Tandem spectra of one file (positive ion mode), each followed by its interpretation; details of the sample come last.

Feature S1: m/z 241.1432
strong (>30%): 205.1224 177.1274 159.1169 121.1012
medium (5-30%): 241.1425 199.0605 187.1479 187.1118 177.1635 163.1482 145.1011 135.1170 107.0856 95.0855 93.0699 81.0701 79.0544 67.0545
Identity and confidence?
Composition C13H21O4+; not identified further. Eluted at 4.3 min.
Peak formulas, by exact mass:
  241.1425 = C13H21O4+ (precursor)
  205.1224 = C13H17O2+ loss of 2 H2O
  187.1118 = C13H15O+ loss of 3 H2O
  177.1274 = C12H17O+ loss of CH2O2 + H2O
  163.1482 = C12H19+ loss of CH2O4
  159.1169 = C12H15+ loss of CH6O4
  145.1011 = C11H13+ loss of C2H8O4
  135.1170 = C10H15+
  121.1012 = C9H13+
  107.0856 = C8H11+
  95.0855 = C7H11+
  93.0699 = C7H9+
  81.0701 = C6H9+
  79.0544 = C6H7+
  67.0545 = C5H7+

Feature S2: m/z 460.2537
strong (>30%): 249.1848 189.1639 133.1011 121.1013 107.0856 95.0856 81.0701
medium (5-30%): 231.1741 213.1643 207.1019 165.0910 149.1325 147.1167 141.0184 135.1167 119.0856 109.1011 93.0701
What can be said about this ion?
Likely formula C22H34O9 ([M+NH4]+, ion C22H38NO9+). Eluted at 4.3 min.
Peak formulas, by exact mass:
  249.1848 = C16H25O2+
  231.1741 = C16H23O+
  213.1643 = C16H21+
  207.1019 = C12H15O3+
  189.1639 = C14H21+
  165.0910 = C10H13O2+
  149.1325 = C11H17+
  147.1167 = C11H15+
  141.0184 = C6H5O4+
  135.1167 = C10H15+
  133.1011 = C10H13+
  121.1013 = C9H13+
  119.0856 = C9H11+
  109.1011 = C8H13+
  107.0856 = C8H11+
  95.0856 = C7H11+
  93.0701 = C7H9+
  81.0701 = C6H9+

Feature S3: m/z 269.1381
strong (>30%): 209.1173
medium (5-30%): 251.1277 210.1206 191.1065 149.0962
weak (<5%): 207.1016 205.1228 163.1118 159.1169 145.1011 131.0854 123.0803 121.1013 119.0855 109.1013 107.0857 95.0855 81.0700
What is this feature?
Likely formula C14H20O5 ([M+H]+, ion C14H21O5+). Eluted at 4.4 min.
Chance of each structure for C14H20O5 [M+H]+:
  3,4-dimethyl-5-carboxyethyl-2-furanpentanoic acid, Cc1c(CCCCC(=O)O)oc(CCC(=O)O)c1C: 0.45
  CCCCCc1oc(CCC(=O)O)c(C(=O)O)c1C: 0.21
  2-[3-(carboxymethyl)-5-hydroxy-1-adamantyl]acetic acid, O=C(O)CC12CC3CC(O)(C1)CC(CC(=O)O)(C3)C2: 0.04
  CC1CCC2CC(=O)OC3OC4(C)CCC1C23OO4: 0.03
  none of these: 0.27
Peak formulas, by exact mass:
  251.1277 = C14H19O4+ loss of H2O
  209.1173 = C12H17O3+ loss of C2H4O2
  191.1065 = C12H15O2+ loss of C2H6O3
  149.0962 = C10H13O+

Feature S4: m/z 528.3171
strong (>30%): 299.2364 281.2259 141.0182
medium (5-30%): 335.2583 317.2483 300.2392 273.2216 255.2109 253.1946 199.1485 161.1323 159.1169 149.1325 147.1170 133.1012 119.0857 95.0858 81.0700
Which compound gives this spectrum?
Likely formula C27H42O9 ([M+NH4]+, ion C27H46NO9+). Eluted at 4.4 min.
Peak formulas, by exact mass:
  335.2583 = C21H35O3+
  317.2483 = C21H33O2+
  299.2364 = C21H31O+
  281.2259 = C21H29+
  273.2216 = C19H29O+
  255.2109 = C19H27+
  253.1946 = C19H25+
  199.1485 = C15H19+
  161.1323 = C12H17+
  159.1169 = C12H15+
  149.1325 = C11H17+
  147.1170 = C11H15+
  141.0182 = C6H5O4+
  133.1012 = C10H13+
  119.0857 = C9H11+
  95.0858 = C7H11+
  81.0700 = C6H9+

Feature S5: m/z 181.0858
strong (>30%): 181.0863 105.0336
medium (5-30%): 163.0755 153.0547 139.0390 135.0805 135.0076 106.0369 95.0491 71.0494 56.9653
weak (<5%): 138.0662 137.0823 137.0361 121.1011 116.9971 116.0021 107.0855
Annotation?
Likely formula C10H12O3 ([M+H]+, ion C10H13O3+). Eluted at 4.4 min.
Chance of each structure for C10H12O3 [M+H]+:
  2-hydroxypropyl benzoate, CC(O)COC(=O)c1ccccc1: 0.14
  none of these: 0.86
Peak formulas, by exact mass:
  181.0863 = C10H13O3+ (precursor)
  163.0755 = C10H11O2+ loss of H2O
  153.0547 = C8H9O3+ loss of C2H4
  139.0390 = C7H7O3+ loss of C3H6
  135.0805 = C9H11O+ loss of CH2O2
  107.0855 = C8H11+ loss of C2H2O3
  105.0336 = C7H5O+ loss of C3H8O2
  95.0491 = C6H7O+ loss of C4H6O2
  71.0494 = C4H7O+

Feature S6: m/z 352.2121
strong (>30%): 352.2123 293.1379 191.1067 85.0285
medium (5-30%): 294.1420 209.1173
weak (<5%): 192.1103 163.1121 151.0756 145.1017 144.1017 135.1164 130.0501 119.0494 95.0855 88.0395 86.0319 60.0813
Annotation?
Composition C19H30NO5+; not identified further. Eluted at 4.4 min.
Peak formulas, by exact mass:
  352.2123 = C19H30NO5+ (precursor)
  293.1379 = C16H21O5+ loss of C3H9N
  209.1173 = C12H17O3+
  191.1067 = C12H15O2+
  85.0285 = C4H5O2+

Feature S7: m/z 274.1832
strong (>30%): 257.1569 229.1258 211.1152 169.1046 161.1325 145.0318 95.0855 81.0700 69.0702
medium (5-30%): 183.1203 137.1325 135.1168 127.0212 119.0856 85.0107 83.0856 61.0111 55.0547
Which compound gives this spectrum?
Composition C14H28NO2S+; not identified further. Eluted at 4.4 min.
Peak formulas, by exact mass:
  257.1569 = C14H25O2S+ loss of NH3
  229.1258 = C12H21O2S+ loss of C2H7N
  211.1152 = C12H19OS+ loss of C2H9NO
  183.1203 = C11H19S+ loss of C3H9NO2
  169.1046 = C10H17S+
  161.1325 = C12H17+
  145.0318 = C6H9O2S+
  137.1325 = C10H17+
  135.1168 = C10H15+
  127.0212 = C6H7OS+
  119.0856 = C9H11+
  95.0855 = C7H11+
  85.0107 = C4H5S+
  83.0856 = C6H11+
  81.0700 = C6H9+
  69.0702 = C5H9+
  61.0111 = C2H5S+
  55.0547 = C4H7+

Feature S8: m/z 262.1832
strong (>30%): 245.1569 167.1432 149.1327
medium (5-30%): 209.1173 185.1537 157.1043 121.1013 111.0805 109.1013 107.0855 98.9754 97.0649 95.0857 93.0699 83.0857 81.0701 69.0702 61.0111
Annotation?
Formula only (level 4): C13H27NO2S, [M+H]+. Eluted at 4.4 min.
Peak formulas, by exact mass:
  245.1569 = C13H25O2S+ loss of NH3
  185.1537 = C11H21O2+ loss of C2H7NS
  167.1432 = C11H19O+ loss of C2H9NOS
  157.1043 = C9H17S+
  149.1327 = C11H17+
  121.1013 = C9H13+
  111.0805 = C7H11O+
  109.1013 = C8H13+
  107.0855 = C8H11+
  97.0649 = C6H9O+
  95.0857 = C7H11+
  93.0699 = C7H9+
  83.0857 = C6H11+
  81.0701 = C6H9+
  69.0702 = C5H9+
  61.0111 = C2H5S+

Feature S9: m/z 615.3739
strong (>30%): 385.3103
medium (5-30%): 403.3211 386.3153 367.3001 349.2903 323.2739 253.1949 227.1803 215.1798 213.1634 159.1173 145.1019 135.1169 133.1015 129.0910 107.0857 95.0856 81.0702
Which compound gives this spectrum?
Likely formula C32H54O11 ([M+H]+, ion C32H55O11+). Eluted at 4.5 min.
Peak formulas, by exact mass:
  403.3211 = C26H43O3+
  385.3103 = C26H41O2+
  323.2739 = C24H35+
  253.1949 = C19H25+
  227.1803 = C17H23+
  215.1798 = C16H23+
  213.1634 = C16H21+
  159.1173 = C12H15+
  145.1019 = C11H13+
  135.1169 = C10H15+
  133.1015 = C10H13+
  129.0910 = C7H13O2+
  107.0857 = C8H11+
  95.0856 = C7H11+
  81.0702 = C6H9+

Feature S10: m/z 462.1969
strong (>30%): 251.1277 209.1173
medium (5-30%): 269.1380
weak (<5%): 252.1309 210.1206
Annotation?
Likely formula C20H28O11 ([M+NH4]+, ion C20H32NO11+). Eluted at 4.5 min.
Peak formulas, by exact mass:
  269.1380 = C14H21O5+
  251.1277 = C14H19O4+
  209.1173 = C12H17O3+

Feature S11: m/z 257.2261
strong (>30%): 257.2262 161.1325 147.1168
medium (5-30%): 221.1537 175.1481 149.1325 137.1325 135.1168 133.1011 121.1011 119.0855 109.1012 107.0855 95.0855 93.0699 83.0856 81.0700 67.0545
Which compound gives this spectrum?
Composition C19H29+; not identified further. Eluted at 4.5 min.
Chance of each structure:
  Androstane-3,17-diol, CC12CCC3C(CCC4CC(O)CCC43C)C1CCC2O as [M+H-2H2O]+: 0.14
  CC12CCCC1C1CC=C3CC(O)CCC3(C)C1CC2 as [M+H-H2O]+: 0.09
  CC12CCCC=C1CCC1C2CCC2(C)C(O)CCC12 as [M+H-H2O]+: 0.09
  none of these: 0.68
Peak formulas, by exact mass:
  257.2262 = C19H29+ (precursor)
  175.1481 = C13H19+ loss of C6H10
  161.1325 = C12H17+ loss of C7H12
  149.1325 = C11H17+
  147.1168 = C11H15+
  137.1325 = C10H17+
  135.1168 = C10H15+
  133.1011 = C10H13+
  121.1011 = C9H13+
  119.0855 = C9H11+
  109.1012 = C8H13+
  107.0855 = C8H11+
  95.0855 = C7H11+
  93.0699 = C7H9+
  83.0856 = C6H11+
  81.0700 = C6H9+
  67.0545 = C5H7+

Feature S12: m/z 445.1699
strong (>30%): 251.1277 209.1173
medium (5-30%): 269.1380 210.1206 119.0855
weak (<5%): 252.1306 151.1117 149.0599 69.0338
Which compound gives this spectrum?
Likely formula C20H28O11 ([M+H]+, ion C20H29O11+). Eluted at 4.5 min.
Chance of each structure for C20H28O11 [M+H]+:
  CCCCCc1oc(CCC(=O)OC2OC(C(=O)O)C(O)C(O)C2O)c(C(=O)O)c1C (in silico): 0.11
  none of these: 0.89
Peak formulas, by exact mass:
  269.1380 = C14H21O5+
  251.1277 = C14H19O4+
  209.1173 = C12H17O3+
  119.0855 = C9H11+

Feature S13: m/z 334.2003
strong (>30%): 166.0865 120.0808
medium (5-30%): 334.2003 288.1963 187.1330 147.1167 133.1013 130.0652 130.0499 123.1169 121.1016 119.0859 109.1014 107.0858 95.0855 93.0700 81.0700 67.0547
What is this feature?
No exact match. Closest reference: Phe-C9:0, CCCCCCCCC(=O)NC(Cc1ccccc1)C(=O)O ([M+H]+ 306.2064), shifted by +27.9949 (+CO). So [M+H]+ of C19H27NO4. The scaffold is a hypothesis. Eluted at 4.5 min.
Peak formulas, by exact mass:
  334.2003 = C19H28NO4+ (precursor)
  288.1963 = C18H26NO2+ loss of CH2O2
  166.0865 = C9H12NO2+
  147.1167 = C11H15+
  133.1013 = C10H13+
  123.1169 = C9H15+
  121.1016 = C9H13+
  120.0808 = C8H10N+
  119.0859 = C9H11+
  109.1014 = C8H13+
  107.0858 = C8H11+
  95.0855 = C7H11+
  93.0700 = C7H9+
  81.0700 = C6H9+
  67.0547 = C5H7+

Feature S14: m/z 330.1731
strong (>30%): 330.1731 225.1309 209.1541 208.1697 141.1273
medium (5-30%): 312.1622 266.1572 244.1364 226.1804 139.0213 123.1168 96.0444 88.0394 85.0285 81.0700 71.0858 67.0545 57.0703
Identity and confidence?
Composition C16H28NO4S+; not identified further. Eluted at 4.5 min.
Peak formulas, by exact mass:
  330.1731 = C16H28NO4S+ (precursor)
  312.1622 = C16H26NO3S+ loss of H2O
  266.1572 = C15H24NOS+ loss of CH2O2 + H2O
  244.1364 = C12H22NO2S+ loss of C4H6O2
  226.1804 = C13H24NO2+
  225.1309 = C13H21OS+
  209.1541 = C13H21O2+
  208.1697 = C13H22NO+
  141.1273 = C9H17O+
  139.0213 = C7H7OS+
  123.1168 = C9H15+
  96.0444 = C5H6NO+
  88.0394 = C3H6NO2+
  85.0285 = C4H5O2+
  81.0700 = C6H9+
  71.0858 = C5H11+
  67.0545 = C5H7+
  57.0703 = C4H9+

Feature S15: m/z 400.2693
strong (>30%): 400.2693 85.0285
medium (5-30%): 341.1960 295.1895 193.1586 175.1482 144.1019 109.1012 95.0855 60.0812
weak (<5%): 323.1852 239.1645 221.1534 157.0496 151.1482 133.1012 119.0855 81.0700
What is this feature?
acylcarnitine; CAR 14:2;O2; C21H37NO6; [M+H]+. Eluted at 4.5 min.
Peak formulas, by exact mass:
  400.2693 = C21H38NO6+ (precursor)
  341.1960 = C18H29O6+ loss of C3H9N
  323.1852 = C18H27O5+ loss of C3H11NO
  295.1895 = C17H27O4+
  193.1586 = C13H21O+
  175.1482 = C13H19+
  151.1482 = C11H19+
  144.1019 = C7H14NO2+
  119.0855 = C9H11+
  109.1012 = C8H13+
  95.0855 = C7H11+
  85.0285 = C4H5O2+
  81.0700 = C6H9+
  60.0812 = C3H10N+

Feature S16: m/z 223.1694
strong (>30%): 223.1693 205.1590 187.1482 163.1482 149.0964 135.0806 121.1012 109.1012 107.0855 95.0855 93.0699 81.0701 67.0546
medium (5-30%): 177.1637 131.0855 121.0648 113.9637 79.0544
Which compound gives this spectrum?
Composition C14H23O2+; not identified further. Eluted at 4.5 min.
Peak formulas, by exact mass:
  223.1693 = C14H23O2+ (precursor)
  205.1590 = C14H21O+ loss of H2O
  187.1482 = C14H19+ loss of 2 H2O
  177.1637 = C13H21+ loss of CH2O2
  163.1482 = C12H19+ loss of C2H4O2
  149.0964 = C10H13O+ loss of C4H10O
  135.0806 = C9H11O+ loss of C5H12O
  121.1012 = C9H13+
  121.0648 = C8H9O+
  109.1012 = C8H13+
  107.0855 = C8H11+
  95.0855 = C7H11+
  93.0699 = C7H9+
  81.0701 = C6H9+
  79.0544 = C6H7+
  67.0546 = C5H7+

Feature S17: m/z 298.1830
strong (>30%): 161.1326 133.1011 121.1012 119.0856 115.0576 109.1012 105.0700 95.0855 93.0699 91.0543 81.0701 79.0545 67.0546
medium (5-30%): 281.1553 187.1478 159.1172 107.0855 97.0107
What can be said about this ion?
Best ion formula, uncertain: C16H28NO2S+. Another ion of the same compound would help confirm this. Eluted at 4.5 min.
Peak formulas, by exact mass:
  187.1478 = C14H19+
  161.1326 = C12H17+
  159.1172 = C12H15+
  133.1011 = C10H13+
  121.1012 = C9H13+
  119.0856 = C9H11+
  115.0576 = C6H11S+
  109.1012 = C8H13+
  107.0855 = C8H11+
  105.0700 = C8H9+
  97.0107 = C5H5S+
  95.0855 = C7H11+
  93.0699 = C7H9+
  91.0543 = C7H7+
  81.0701 = C6H9+
  79.0545 = C6H7+
  67.0546 = C5H7+

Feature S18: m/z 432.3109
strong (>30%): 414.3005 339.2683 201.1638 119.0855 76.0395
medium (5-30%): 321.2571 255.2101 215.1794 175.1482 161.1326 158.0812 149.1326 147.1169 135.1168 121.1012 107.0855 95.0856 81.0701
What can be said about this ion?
Neutral formula C26H43NO5 ([M+H-H2O]+); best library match Glycoursodeoxycholic acid, SMILES CC(CCC(=O)NCC(=O)O)C1CCC2C3C(O)CC4CC(O)CCC4(C)C3CCC12C. Eluted at 4.5 min.
Peak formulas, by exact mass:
  414.3005 = C26H40NO3+ loss of H2O
  339.2683 = C24H35O+ loss of C2H7NO3
  321.2571 = C24H33+
  215.1794 = C16H23+
  201.1638 = C15H21+
  175.1482 = C13H19+
  161.1326 = C12H17+
  158.0812 = C7H12NO3+ (piece *C(C)CCC(=O)NCC(=O)O)
  149.1326 = C11H17+
  147.1169 = C11H15+
  135.1168 = C10H15+
  121.1012 = C9H13+
  119.0855 = C9H11+
  107.0855 = C8H11+
  95.0856 = C7H11+
  81.0701 = C6H9+
  76.0395 = C2H6NO2+

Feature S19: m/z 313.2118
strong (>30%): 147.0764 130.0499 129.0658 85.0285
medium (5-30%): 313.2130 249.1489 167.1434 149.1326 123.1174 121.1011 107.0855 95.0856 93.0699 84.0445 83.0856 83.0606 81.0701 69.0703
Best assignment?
Composition C16H29N2O4+; not identified further. Class: Carboxylic acids and derivatives. Eluted at 4.6 min.
Peak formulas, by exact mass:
  313.2130 = C16H29N2O4+ (precursor)
  249.1489 = C15H21O3+ loss of CH8N2O
  167.1434 = C11H19O+
  149.1326 = C11H17+
  147.0764 = C5H11N2O3+
  130.0499 = C5H8NO3+
  129.0658 = C5H9N2O2+
  123.1174 = C9H15+
  121.1011 = C9H13+
  107.0855 = C8H11+
  95.0856 = C7H11+
  93.0699 = C7H9+
  85.0285 = C4H5O2+
  84.0445 = C4H6NO+
  83.0856 = C6H11+
  83.0606 = C4H7N2+
  81.0701 = C6H9+
  69.0703 = C5H9+

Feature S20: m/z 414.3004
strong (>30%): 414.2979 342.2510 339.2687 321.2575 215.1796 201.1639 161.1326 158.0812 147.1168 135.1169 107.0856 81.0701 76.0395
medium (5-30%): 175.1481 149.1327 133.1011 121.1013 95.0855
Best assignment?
Composition C26H40NO3+; not identified further. May be an in-source fragment. Eluted at 4.6 min.
Peak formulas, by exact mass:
  414.2979 = C26H40NO3+ (precursor)
  339.2687 = C24H35O+ loss of C2H5NO2
  321.2575 = C24H33+ loss of C2H7NO3
  215.1796 = C16H23+
  201.1639 = C15H21+
  175.1481 = C13H19+
  161.1326 = C12H17+
  158.0812 = C7H12NO3+
  149.1327 = C11H17+
  147.1168 = C11H15+
  135.1169 = C10H15+
  133.1011 = C10H13+
  121.1013 = C9H13+
  107.0856 = C8H11+
  95.0855 = C7H11+
  81.0701 = C6H9+
  76.0395 = C2H6NO2+

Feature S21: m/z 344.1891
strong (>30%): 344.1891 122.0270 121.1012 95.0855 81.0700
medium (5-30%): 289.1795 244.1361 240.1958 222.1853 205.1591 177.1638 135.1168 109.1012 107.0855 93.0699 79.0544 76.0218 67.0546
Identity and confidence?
Composition C17H30NO4S+; not identified further. Eluted at 4.6 min.
Peak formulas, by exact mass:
  344.1891 = C17H30NO4S+ (precursor)
  244.1361 = C12H22NO2S+
  240.1958 = C14H26NO2+
  222.1853 = C14H24NO+
  205.1591 = C14H21O+
  177.1638 = C13H21+
  135.1168 = C10H15+
  122.0270 = C3H8NO2S+
  121.1012 = C9H13+
  109.1012 = C8H13+
  107.0855 = C8H11+
  95.0855 = C7H11+
  93.0699 = C7H9+
  81.0700 = C6H9+
  79.0544 = C6H7+
  76.0218 = C2H6NS+
  67.0546 = C5H7+

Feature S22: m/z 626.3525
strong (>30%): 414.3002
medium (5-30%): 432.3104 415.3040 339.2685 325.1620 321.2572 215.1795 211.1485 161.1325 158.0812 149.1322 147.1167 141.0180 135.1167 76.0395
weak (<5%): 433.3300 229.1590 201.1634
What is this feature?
Likely formula C32H51NO11 ([M+H]+, ion C32H52NO11+). Class: Steroids and steroid derivatives. Eluted at 4.6 min.
Chance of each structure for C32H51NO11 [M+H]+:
  Glycochenodeoxycholic acid 3-glucuronide, CC(CCC(=O)NCC(=O)O)C1CCC2C3C(O)CC4CC(OC5OC(C(=O)O)C(O)C(O)C5O)CCC4(C)C3CCC12C: 0.17
  CC(CCC(=O)NCC(=O)O)C1CCC2C3CCC4CC(OC5OC(C(=O)O)C(O)C(O)C5O)CCC4(C)C3CC(O)C12C (in silico): 0.12
  none of these: 0.71
Peak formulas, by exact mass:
  433.3300 = C27H45O4+
  432.3104 = C26H42NO4+
  414.3002 = C26H40NO3+
  339.2685 = C24H35O+
  321.2572 = C24H33+
  229.1590 = C16H21O+
  215.1795 = C16H23+
  211.1485 = C16H19+
  201.1634 = C15H21+
  161.1325 = C12H17+
  158.0812 = C7H12NO3+
  149.1322 = C11H17+
  147.1167 = C11H15+
  141.0180 = C6H5O4+
  135.1167 = C10H15+
  76.0395 = C2H6NO2+

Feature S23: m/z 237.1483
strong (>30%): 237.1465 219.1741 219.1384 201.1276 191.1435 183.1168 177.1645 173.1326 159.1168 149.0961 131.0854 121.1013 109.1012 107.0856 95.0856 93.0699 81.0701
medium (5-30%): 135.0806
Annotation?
Composition C14H21O3+; not identified further. Eluted at 4.6 min.
Peak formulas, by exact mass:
  237.1465 = C14H21O3+ (precursor)
  219.1384 = C14H19O2+ loss of H2O
  201.1276 = C14H17O+ loss of 2 H2O
  191.1435 = C13H19O+ loss of CH2O2
  183.1168 = C14H15+ loss of 3 H2O
  173.1326 = C13H17+ loss of CH2O2 + H2O
  159.1168 = C12H15+ loss of C2H6O3
  149.0961 = C10H13O+ loss of C4H8O2
  135.0806 = C9H11O+
  131.0854 = C10H11+
  121.1013 = C9H13+
  109.1012 = C8H13+
  107.0856 = C8H11+
  95.0856 = C7H11+
  93.0699 = C7H9+
  81.0701 = C6H9+

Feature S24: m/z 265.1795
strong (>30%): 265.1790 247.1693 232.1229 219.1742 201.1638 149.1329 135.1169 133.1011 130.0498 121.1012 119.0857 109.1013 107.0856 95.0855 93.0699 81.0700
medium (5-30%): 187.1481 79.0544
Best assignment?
Level 3: related to the [M+H-H2O]+ ion of 12,15-dihydroxy-7-methyl-8-oxabicyclo[11.3.0]hexadeca-2,10-dien-9-one, CC1CCCC=CC2CC(O)CC2C(O)C=CC(=O)O1, with +H2 (+2.0157 Da). Ion formula C16H25O3+. Reads as two more hydrogens (a reduced form). The link is tentative. Eluted at 4.6 min.
Peak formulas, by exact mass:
  265.1790 = C16H25O3+ (precursor)
  247.1693 = C16H23O2+ loss of H2O
  219.1742 = C15H23O+ loss of CH2O2
  201.1638 = C15H21+ loss of CH2O2 + H2O
  187.1481 = C14H19+ loss of C2H6O3
  149.1329 = C11H17+
  135.1169 = C10H15+
  133.1011 = C10H13+
  121.1012 = C9H13+
  119.0857 = C9H11+
  109.1013 = C8H13+
  107.0856 = C8H11+
  95.0855 = C7H11+
  93.0699 = C7H9+
  81.0700 = C6H9+
  79.0544 = C6H7+

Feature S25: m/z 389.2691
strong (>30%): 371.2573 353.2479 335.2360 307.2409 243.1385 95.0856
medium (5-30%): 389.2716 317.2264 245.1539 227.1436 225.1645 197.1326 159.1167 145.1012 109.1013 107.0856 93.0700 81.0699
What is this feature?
Composition C24H37O4+; not identified further. Eluted at 4.6 min.
Peak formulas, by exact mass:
  389.2716 = C24H37O4+ (precursor)
  371.2573 = C24H35O3+ loss of H2O
  353.2479 = C24H33O2+ loss of 2 H2O
  335.2360 = C24H31O+ loss of 3 H2O
  317.2264 = C24H29+ loss of H8O4
  307.2409 = C23H31+ loss of CH6O4
  245.1539 = C16H21O2+
  243.1385 = C16H19O2+
  227.1436 = C16H19O+
  225.1645 = C17H21+
  197.1326 = C15H17+
  159.1167 = C12H15+
  145.1012 = C11H13+
  109.1013 = C8H13+
  107.0856 = C8H11+
  95.0856 = C7H11+
  93.0700 = C7H9+
  81.0699 = C6H9+

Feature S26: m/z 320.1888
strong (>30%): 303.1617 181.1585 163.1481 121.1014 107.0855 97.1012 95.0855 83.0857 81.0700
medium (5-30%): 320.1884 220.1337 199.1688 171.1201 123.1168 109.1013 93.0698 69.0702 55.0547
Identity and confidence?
Likely formula C15H29NO4S ([M+H]+, ion C15H30NO4S+). Eluted at 4.6 min.
Chance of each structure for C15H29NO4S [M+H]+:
  CCCCCCCCCC(CC(=O)O)SCC(N)C(=O)O (in silico): 0.18
  none of these: 0.82
Peak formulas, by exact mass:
  320.1884 = C15H30NO4S+ (precursor)
  303.1617 = C15H27O4S+ loss of NH3
  220.1337 = C13H18NO2+
  199.1688 = C12H23O2+
  181.1585 = C12H21O+
  171.1201 = C10H19S+
  163.1481 = C12H19+
  123.1168 = C9H15+
  121.1014 = C9H13+
  109.1013 = C8H13+
  107.0855 = C8H11+
  97.1012 = C7H13+
  95.0855 = C7H11+
  93.0698 = C7H9+
  83.0857 = C6H11+
  81.0700 = C6H9+
  69.0702 = C5H9+
  55.0547 = C4H7+

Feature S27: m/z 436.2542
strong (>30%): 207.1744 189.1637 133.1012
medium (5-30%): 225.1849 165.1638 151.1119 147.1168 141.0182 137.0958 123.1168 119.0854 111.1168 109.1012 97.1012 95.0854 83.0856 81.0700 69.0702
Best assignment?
Likely formula C20H34O9 ([M+NH4]+, ion C20H38NO9+). Eluted at 4.6 min.
Peak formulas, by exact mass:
  225.1849 = C14H25O2+
  207.1744 = C14H23O+
  189.1637 = C14H21+
  165.1638 = C12H21+
  151.1119 = C10H15O+
  147.1168 = C11H15+
  141.0182 = C6H5O4+
  137.0958 = C9H13O+
  133.1012 = C10H13+
  123.1168 = C9H15+
  119.0854 = C9H11+
  111.1168 = C8H15+
  109.1012 = C8H13+
  97.1012 = C7H13+
  95.0854 = C7H11+
  83.0856 = C6H11+
  81.0700 = C6H9+
  69.0702 = C5H9+

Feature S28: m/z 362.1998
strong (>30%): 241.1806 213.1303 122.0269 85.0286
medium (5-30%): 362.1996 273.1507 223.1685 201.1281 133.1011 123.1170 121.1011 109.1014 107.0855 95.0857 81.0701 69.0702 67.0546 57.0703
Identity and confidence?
Likely formula C17H31NO5S ([M+H]+, ion C17H32NO5S+). Eluted at 4.7 min.
Peak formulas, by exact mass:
  362.1996 = C17H32NO5S+ (precursor)
  241.1806 = C14H25O3+
  223.1685 = C14H23O2+
  213.1303 = C12H21OS+
  201.1281 = C14H17O+
  133.1011 = C10H13+
  123.1170 = C9H15+
  122.0269 = C3H8NO2S+
  121.1011 = C9H13+
  109.1014 = C8H13+
  107.0855 = C8H11+
  95.0857 = C7H11+
  85.0286 = C4H5O2+
  81.0701 = C6H9+
  69.0702 = C5H9+
  67.0546 = C5H7+
  57.0703 = C4H9+

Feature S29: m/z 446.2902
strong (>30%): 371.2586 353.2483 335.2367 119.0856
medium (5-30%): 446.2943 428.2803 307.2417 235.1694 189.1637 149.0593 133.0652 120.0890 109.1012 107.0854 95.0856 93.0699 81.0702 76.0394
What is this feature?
Composition C26H40NO5+; not identified further. Eluted at 4.7 min.
Peak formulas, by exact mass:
  446.2943 = C26H40NO5+ (precursor)
  428.2803 = C26H38NO4+ loss of H2O
  371.2586 = C24H35O3+ loss of C2H5NO2
  353.2483 = C24H33O2+ loss of C2H7NO3
  335.2367 = C24H31O+
  307.2417 = C23H31+
  235.1694 = C15H23O2+
  189.1637 = C14H21+
  149.0593 = C9H9O2+
  133.0652 = C9H9O+
  119.0856 = C9H11+
  109.1012 = C8H13+
  107.0854 = C8H11+
  95.0856 = C7H11+
  93.0699 = C7H9+
  81.0702 = C6H9+
  76.0394 = C2H6NO2+

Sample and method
Organism: Homo sapiens
Acquired on: Q Exactive
Method: C18 RP-UHPLC, positive mode, Q Exactive
Material: urine
Data set: IIN - Seed Urine Data
